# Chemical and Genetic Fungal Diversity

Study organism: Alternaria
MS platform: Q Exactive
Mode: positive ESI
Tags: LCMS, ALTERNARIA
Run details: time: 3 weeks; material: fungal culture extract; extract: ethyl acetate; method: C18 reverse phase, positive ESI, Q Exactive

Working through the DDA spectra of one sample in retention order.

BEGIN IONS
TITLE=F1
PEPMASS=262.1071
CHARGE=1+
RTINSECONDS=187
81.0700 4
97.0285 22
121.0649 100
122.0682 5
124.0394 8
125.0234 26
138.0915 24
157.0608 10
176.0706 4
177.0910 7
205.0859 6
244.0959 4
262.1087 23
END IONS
Ion C14H16NO4+, likely [M+H]+ of C14H15NO4; structure open. Likely class: Phenols. Confidence 0.93.
Structure candidates for C14H15NO4 [M+H]+, most likely first: O=C(O)C=CC=CC(=O)NCCc1ccc(O)cc1 (in silico), p=11%; other, p=89%
Annotated peaks: m/z 81.0700 C6H9+; m/z 97.0285 C5H5O2+; m/z 121.0649 C8H9O+; m/z 124.0394 C6H6NO2+; m/z 125.0234 C6H5O3+; m/z 138.0915 C8H12NO+; m/z 176.0706 C10H10NO2+; m/z 177.0910 C11H13O2+; m/z 205.0859 C12H13O3+; m/z 262.1087 precursor

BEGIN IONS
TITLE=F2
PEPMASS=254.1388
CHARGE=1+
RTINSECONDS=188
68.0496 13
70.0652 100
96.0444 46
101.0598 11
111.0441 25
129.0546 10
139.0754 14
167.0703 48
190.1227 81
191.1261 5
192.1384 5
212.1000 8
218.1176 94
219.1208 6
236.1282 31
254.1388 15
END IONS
Ion C13H20NO4+, likely [M+H]+ of C13H19NO4; structure open. Confidence 0.94.
Annotated peaks: m/z 68.0496 C4H6N+; m/z 70.0652 C4H8N+; m/z 96.0444 C5H6NO+; m/z 101.0598 C5H9O2+; m/z 111.0441 C6H7O2+; m/z 129.0546 C6H9O3+; m/z 139.0754 C8H11O2+; m/z 167.0703 C9H11O3+; m/z 190.1227 C12H16NO+; m/z 192.1384 C12H18NO+; m/z 218.1176 C13H16NO2+; m/z 236.1282 C13H18NO3+; m/z 254.1388 precursor

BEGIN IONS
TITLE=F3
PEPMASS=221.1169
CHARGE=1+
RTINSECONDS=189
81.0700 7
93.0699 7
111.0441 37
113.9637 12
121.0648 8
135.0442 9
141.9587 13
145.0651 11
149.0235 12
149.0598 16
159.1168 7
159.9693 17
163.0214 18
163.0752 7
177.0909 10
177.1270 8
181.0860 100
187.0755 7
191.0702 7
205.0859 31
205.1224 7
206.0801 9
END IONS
Composition C13H17O3+; not identified further. Confidence 0.99.
Annotated peaks: m/z 81.0700 C6H9+; m/z 93.0699 C7H9+; m/z 111.0441 C6H7O2+; m/z 121.0648 C8H9O+; m/z 135.0442 C8H7O2+; m/z 145.0651 C10H9O+; m/z 149.0235 C8H5O3+; m/z 149.0598 C9H9O2+; m/z 159.1168 C12H15+; m/z 163.0752 C10H11O2+; m/z 177.0909 C11H13O2+; m/z 177.1270 C12H17O+; m/z 181.0860 C10H13O3+; m/z 187.0755 C12H11O2+; m/z 191.0702 C11H11O3+; m/z 205.0859 C12H13O3+
